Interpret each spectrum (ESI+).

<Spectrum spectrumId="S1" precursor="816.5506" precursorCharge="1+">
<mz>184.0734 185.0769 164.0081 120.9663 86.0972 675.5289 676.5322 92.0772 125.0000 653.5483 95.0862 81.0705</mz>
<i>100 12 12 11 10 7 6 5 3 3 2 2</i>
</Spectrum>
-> Composition C45H80NNaO8P+; not identified further. Class: Glycerophospholipids. Another ion of the same compound would help confirm this. Retention 605 s. CE 30.
Fragment ions: 86.0972 C5H12N+; 164.0081 C2H8NNaO4P+

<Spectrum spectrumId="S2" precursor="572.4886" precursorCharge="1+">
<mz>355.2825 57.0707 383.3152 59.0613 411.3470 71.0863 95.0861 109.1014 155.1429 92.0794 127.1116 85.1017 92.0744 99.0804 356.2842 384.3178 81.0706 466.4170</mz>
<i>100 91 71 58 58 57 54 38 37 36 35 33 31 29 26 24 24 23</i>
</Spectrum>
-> Level 3: TG 30:0 | C33H62O6 | [M+NH4]+. Sum composition; the individual chains are not resolved. Retention 612 s. CE 30.
Fragment ions: 57.0707 C4H9+; 71.0863 C5H11+; 81.0706 C6H9+; 85.1017 C6H13+; 95.0861 C7H11+; 99.0804 C6H11O+; 109.1014 C8H13+; 127.1116 C8H15O+; 155.1429 C10H19O+

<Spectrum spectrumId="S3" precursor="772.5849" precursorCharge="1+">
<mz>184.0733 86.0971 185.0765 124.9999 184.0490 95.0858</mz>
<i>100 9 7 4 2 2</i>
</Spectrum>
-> Composition C43H83NO8P+; not identified further. Class: Glycerophospholipids. Retention 588 s. CE 30.
Fragment ions: 86.0971 C5H12N+; 184.0733 C5H15NO4P+

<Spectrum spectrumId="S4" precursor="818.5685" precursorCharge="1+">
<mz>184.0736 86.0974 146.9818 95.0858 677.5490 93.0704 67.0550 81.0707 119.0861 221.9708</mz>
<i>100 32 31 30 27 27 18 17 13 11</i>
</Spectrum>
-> Composition C47H81NO8P+; not identified further. Retention 590 s. CE 30.
Fragment ions: 67.0550 C5H7+; 81.0707 C6H9+; 86.0974 C5H12N+; 93.0704 C7H9+; 95.0858 C7H11+; 119.0861 C9H11+; 184.0736 C5H15NO4P+

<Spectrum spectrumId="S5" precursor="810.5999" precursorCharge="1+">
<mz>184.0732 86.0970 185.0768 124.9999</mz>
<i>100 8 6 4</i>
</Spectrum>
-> PC 38:4, C46H84NO8P, [M+H]+; phosphatidylcholine by its class-specific fragments. Retention 593 s. CE 30.
Fragment ions: 86.0970 C5H12N+; 184.0732 C5H15NO4P+

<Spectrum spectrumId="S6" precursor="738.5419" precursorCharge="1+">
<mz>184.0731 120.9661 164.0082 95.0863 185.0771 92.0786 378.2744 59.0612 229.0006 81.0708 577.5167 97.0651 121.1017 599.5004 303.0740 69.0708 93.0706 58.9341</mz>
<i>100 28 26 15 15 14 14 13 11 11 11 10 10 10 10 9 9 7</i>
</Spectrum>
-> Lipid: PC O-34:5 (C42H76NO7P, [M+H]+). Retention 603 s. CE 30.
Fragment ions: 69.0708 C5H9+; 81.0708 C6H9+; 93.0706 C7H9+; 95.0863 C7H11+; 97.0651 C6H9O+; 121.1017 C9H13+; 184.0731 C5H15NO4P+

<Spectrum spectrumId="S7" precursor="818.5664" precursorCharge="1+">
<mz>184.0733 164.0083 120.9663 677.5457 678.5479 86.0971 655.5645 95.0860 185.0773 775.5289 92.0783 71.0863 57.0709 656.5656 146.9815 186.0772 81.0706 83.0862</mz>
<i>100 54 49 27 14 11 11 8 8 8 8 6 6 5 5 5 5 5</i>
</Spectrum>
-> Composition C45H82NNaO8P+; not identified further. Class: Glycerophospholipids. Another ion of the same compound would help confirm this. Retention 617 s. CE 30.
Fragment ions: 57.0709 C4H9+; 71.0863 C5H11+; 81.0706 C6H9+; 83.0862 C6H11+; 86.0971 C5H12N+; 95.0860 C7H11+; 146.9815 C2H5NaO4P+; 164.0083 C2H8NNaO4P+; 655.5645 C41H76NaO4+ (loss of C4H6NO4P); 775.5289 C43H77NaO8P+ (loss of C2H5N)

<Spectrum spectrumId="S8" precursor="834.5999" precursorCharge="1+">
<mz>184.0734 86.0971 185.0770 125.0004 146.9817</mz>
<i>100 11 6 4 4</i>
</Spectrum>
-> Lipid PC 40:6 (C48H84NO8P, [M+H]+); chains and positions are not fixed. Retention 588 s. CE 30.
Fragment ions: 86.0971 C5H12N+; 184.0734 C5H15NO4P+

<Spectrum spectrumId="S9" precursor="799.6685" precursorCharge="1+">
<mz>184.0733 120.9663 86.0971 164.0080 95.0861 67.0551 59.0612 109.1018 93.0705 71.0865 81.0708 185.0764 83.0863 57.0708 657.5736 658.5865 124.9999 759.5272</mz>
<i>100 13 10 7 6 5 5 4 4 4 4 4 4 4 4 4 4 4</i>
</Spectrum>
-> Level 3: SM 41:2;O2 | C46H91N2O6P | [M+H]+. Sum composition; the individual chains are not resolved. Retention 626 s. CE 30.
Fragment ions: 59.0612 C2H7N2+; 67.0551 C5H7+; 71.0865 C5H11+; 81.0708 C6H9+; 86.0971 C5H12N+; 93.0705 C7H9+; 95.0861 C7H11+; 109.1018 C8H13+; 184.0733 C5H15NO4P+

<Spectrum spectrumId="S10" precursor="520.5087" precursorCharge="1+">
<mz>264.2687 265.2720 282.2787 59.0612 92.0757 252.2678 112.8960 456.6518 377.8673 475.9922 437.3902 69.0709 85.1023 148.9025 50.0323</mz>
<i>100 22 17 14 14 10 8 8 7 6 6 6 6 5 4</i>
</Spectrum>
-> Lipid: Cer 18:1;O2/16:0 (C34H67NO3, [M+H-H2O]+). Double-bond positions are not determined. Retention 603 s. CE 30.
Fragment ions: 69.0709 C5H9+; 85.1023 C6H13+; 264.2687 C18H34N+

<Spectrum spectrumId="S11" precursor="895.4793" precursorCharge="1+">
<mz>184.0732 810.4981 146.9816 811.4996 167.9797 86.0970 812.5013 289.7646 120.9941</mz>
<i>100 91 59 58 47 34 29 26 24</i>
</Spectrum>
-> No annotation. Retention 587 s. CE 30.

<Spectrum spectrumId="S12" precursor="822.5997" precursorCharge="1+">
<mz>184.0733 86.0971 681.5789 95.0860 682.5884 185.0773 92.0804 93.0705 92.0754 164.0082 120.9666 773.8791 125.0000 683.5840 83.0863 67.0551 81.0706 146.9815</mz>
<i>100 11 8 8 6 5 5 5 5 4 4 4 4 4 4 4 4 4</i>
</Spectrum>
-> Composition C47H85NO8P+; not identified further. Class: Glycerophospholipids. Retention 617 s. CE 30.
Fragment ions: 83.0863 C6H11+; 86.0971 C5H12N+; 93.0705 C7H9+; 95.0860 C7H11+; 125.0000 C2H6O4P+; 184.0733 C5H15NO4P+

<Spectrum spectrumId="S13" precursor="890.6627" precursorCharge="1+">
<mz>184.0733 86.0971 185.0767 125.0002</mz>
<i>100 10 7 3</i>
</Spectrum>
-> Level 3: PC 44:6 | C52H92NO8P | [M+H]+. Only the total of carbons and double bonds is known. Retention 620 s. CE 30.
Fragment ions: 86.0971 C5H12N+; 184.0733 C5H15NO4P+

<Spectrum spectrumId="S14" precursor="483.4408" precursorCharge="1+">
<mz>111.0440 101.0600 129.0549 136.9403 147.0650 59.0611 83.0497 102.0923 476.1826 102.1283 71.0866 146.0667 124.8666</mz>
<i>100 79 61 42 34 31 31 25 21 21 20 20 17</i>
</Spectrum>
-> Likely formula C30H58O4 ([M+H]+, ion C30H59O4+). Retention 602 s. CE 30.
Fragment ions: 71.0866 C5H11+; 83.0497 C5H7O+; 101.0600 C5H9O2+; 111.0440 C6H7O2+; 129.0549 C6H9O3+; 147.0650 C6H11O4+

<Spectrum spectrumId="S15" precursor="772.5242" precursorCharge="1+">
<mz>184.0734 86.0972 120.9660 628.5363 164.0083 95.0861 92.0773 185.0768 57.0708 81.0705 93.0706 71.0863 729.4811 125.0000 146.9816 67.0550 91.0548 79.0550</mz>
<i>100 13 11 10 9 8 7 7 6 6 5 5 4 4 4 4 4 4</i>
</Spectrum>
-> Composition C43H76NNaO7P+; not identified further. Another ion of the same compound would help confirm this. Retention 600 s. CE 30.
Fragment ions: 57.0708 C4H9+; 67.0550 C5H7+; 71.0863 C5H11+; 79.0550 C6H7+; 81.0705 C6H9+; 86.0972 C5H12N+; 91.0548 C7H7+; 93.0706 C7H9+; 95.0861 C7H11+; 146.9816 C2H5NaO4P+; 164.0083 C2H8NNaO4P+

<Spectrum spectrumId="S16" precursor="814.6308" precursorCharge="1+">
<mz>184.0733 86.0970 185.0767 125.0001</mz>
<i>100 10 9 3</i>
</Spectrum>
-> phosphatidylcholine; PC 38:2; C46H88NO8P; [M+H]+. Retention 617 s. CE 30.
Fragment ions: 86.0970 C5H12N+; 184.0733 C5H15NO4P+

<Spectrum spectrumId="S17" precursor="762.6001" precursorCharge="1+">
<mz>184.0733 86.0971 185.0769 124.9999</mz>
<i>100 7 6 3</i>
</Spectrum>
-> Level 3: PC 34:0 | C42H84NO8P | [M+H]+. Only the total of carbons and double bonds is known. Retention 618 s. CE 30.
Fragment ions: 86.0971 C5H12N+; 184.0733 C5H15NO4P+

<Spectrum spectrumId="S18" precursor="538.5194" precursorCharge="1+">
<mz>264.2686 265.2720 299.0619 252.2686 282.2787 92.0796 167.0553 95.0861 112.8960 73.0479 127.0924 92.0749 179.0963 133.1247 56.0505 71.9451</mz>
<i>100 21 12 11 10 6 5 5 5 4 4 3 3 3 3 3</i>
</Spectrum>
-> Head-group and chain ions give ceramide: Cer 18:1;O2/16:0, C34H67NO3, [M+H]+. Retention 602 s. CE 30.
Fragment ions: 95.0861 C7H11+; 252.2686 C17H34N+

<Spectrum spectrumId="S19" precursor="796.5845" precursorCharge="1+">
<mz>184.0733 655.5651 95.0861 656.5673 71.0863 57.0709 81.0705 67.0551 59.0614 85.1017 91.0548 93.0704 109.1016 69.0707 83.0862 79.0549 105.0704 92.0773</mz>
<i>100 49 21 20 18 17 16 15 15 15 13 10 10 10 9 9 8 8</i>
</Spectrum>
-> Composition C45H83NO8P+; not identified further. Retention 620 s. CE 30.
Fragment ions: 57.0709 C4H9+; 67.0551 C5H7+; 69.0707 C5H9+; 71.0863 C5H11+; 79.0549 C6H7+; 81.0705 C6H9+; 83.0862 C6H11+; 85.1017 C6H13+; 91.0548 C7H7+; 93.0704 C7H9+; 95.0861 C7H11+; 105.0704 C8H9+; 109.1016 C8H13+; 184.0733 C5H15NO4P+

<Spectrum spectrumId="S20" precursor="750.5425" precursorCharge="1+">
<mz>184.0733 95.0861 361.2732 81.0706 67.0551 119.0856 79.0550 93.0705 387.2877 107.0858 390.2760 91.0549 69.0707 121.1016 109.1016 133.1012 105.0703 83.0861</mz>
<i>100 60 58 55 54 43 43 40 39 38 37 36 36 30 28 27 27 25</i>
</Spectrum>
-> Composition C43H77NO7P+; not identified further. Class: Glycerophospholipids. Retention 601 s. CE 30.
Fragment ions: 67.0551 C5H7+; 69.0707 C5H9+; 79.0550 C6H7+; 81.0706 C6H9+; 83.0861 C6H11+; 91.0549 C7H7+; 93.0705 C7H9+; 95.0861 C7H11+; 105.0703 C8H9+; 107.0858 C8H11+; 109.1016 C8H13+; 119.0856 C9H11+; 121.1016 C9H13+; 133.1012 C10H13+; 184.0733 C5H15NO4P+

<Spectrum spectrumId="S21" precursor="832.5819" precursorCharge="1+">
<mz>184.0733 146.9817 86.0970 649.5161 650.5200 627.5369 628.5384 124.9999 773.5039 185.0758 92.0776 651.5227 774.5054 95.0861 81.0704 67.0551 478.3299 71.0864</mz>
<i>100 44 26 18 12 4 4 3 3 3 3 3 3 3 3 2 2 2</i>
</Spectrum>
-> Likely formula C48H82NO8P ([M+H]+, ion C48H83NO8P+). Class: Glycerophospholipids. Retention 593 s. CE 30.
Fragment ions: 86.0970 C5H12N+; 184.0733 C5H15NO4P+

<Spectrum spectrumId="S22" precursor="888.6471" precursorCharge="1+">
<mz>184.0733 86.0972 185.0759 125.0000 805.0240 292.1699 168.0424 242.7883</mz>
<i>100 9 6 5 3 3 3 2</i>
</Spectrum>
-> Fragments are those of a phosphatidylcholine. Mass fits PC 44:7, C52H90NO8P, as [M+H]+. Only the total of carbons and double bonds is known. Retention 608 s. CE 30.
Fragment ions: 86.0972 C5H12N+; 125.0000 C2H6O4P+; 184.0733 C5H15NO4P+

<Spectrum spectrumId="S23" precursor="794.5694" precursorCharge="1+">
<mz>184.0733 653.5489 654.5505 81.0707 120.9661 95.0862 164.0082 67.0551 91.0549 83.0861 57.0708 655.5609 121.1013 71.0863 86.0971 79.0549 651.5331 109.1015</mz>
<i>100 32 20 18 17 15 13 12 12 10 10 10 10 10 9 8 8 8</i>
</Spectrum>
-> Composition C45H81NO8P+; not identified further. Class: Glycerophospholipids. Retention 608 s. CE 30.
Fragment ions: 57.0708 C4H9+; 67.0551 C5H7+; 71.0863 C5H11+; 79.0549 C6H7+; 81.0707 C6H9+; 83.0861 C6H11+; 86.0971 C5H12N+; 91.0549 C7H7+; 95.0862 C7H11+; 109.1015 C8H13+; 121.1013 C9H13+; 184.0733 C5H15NO4P+; 651.5331 C36H76O7P+ (loss of C9H5NO)

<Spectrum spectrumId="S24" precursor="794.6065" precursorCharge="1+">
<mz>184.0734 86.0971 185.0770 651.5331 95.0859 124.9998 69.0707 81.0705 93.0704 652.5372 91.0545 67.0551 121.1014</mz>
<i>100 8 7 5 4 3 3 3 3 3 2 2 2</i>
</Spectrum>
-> ether phosphatidylcholine; PC O-38:5; C46H84NO7P; [M+H]+. Only the total of carbons and double bonds is known. Retention 595 s. CE 30.
Fragment ions: 86.0971 C5H12N+; 184.0734 C5H15NO4P+; 651.5331 C36H76O7P+ (loss of C10H9N)

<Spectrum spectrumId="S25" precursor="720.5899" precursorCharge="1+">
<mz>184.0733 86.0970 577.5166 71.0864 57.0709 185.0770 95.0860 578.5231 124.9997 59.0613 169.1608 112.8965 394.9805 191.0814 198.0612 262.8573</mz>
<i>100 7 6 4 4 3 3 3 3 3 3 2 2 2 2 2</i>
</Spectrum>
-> ether phosphatidylcholine; PC O-32:0; C40H82NO7P; [M+H]+. Only the total of carbons and double bonds is known. Retention 610 s. CE 30.
Fragment ions: 71.0864 C5H11+; 86.0970 C5H12N+; 184.0733 C5H15NO4P+

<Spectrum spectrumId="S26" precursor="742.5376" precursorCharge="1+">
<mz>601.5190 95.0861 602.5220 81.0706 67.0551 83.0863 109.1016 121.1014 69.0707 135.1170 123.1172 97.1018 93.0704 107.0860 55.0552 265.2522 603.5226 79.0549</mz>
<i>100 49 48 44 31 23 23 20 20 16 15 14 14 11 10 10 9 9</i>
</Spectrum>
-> Level 3: PE 36:3 | C41H76NO8P | [M+H]+. Retention 588 s. CE 30.
Fragment ions: 55.0552 C4H7+; 67.0551 C5H7+; 69.0707 C5H9+; 79.0549 C6H7+; 81.0706 C6H9+; 83.0863 C6H11+; 93.0704 C7H9+; 95.0861 C7H11+; 97.1018 C7H13+; 107.0860 C8H11+; 109.1016 C8H13+; 121.1014 C9H13+; 123.1172 C9H15+; 135.1170 C10H15+

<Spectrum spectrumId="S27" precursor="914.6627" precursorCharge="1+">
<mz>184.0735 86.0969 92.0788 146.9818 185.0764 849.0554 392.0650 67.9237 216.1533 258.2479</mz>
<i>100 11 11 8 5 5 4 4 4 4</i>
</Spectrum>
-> Likely formula C54H92NO8P ([M+H]+, ion C54H93NO8P+). Retention 615 s. CE 30.
Fragment ions: 86.0969 C5H12N+; 184.0735 C5H15NO4P+

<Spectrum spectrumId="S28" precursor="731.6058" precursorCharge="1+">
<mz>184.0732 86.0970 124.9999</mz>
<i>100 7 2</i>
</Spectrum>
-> sphingomyelin; SM 36:1;O2; C41H83N2O6P; [M+H]+. Retention 593 s. CE 30.
Fragment ions: 86.0970 C5H12N+; 184.0732 C5H15NO4P+

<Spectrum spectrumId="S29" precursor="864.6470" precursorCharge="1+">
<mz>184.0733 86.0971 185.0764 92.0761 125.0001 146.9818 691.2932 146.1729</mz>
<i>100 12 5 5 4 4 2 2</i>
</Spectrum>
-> Likely formula C50H90NO8P ([M+H]+, ion C50H91NO8P+). Class: Glycerophospholipids. Retention 622 s. CE 30.
Fragment ions: 86.0971 C5H12N+; 125.0001 C2H6O4P+; 184.0733 C5H15NO4P+

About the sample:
Organism or sample type: Homo sapiens
Mass spectrometer: Thermo Q Exactive Orbitrap
Study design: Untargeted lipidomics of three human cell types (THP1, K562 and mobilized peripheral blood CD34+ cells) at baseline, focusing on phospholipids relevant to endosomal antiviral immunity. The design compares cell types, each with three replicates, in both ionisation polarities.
Material: cultured cells
Strain: mobilized peripheral blood CD34+ cells
Sample: group: mPB-CD34+; chromatography: Reversed phase; ACQUITY UPLC HSS T3 (150 x 2.1mm,1.8um)
Data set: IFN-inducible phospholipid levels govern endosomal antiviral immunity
